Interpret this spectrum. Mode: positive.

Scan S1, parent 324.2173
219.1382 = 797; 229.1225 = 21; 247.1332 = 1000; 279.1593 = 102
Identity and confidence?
Likely formula C18H26O4 ([M+NH4]+, ion C18H30NO4+). Estimated probability 0.80. RT 8.6 min.
Peak assignments: 279.1593: C16H23O4+ | 247.1332: C15H19O3+ | 219.1382: C14H19O2+

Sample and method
Source given for the study: Ocean Environmental Samples
MS platform: Q Exactive
Method: Q Exactive
Data set: 220420 EcoHABMBARI0421 EnvMetabOrbi
Accession: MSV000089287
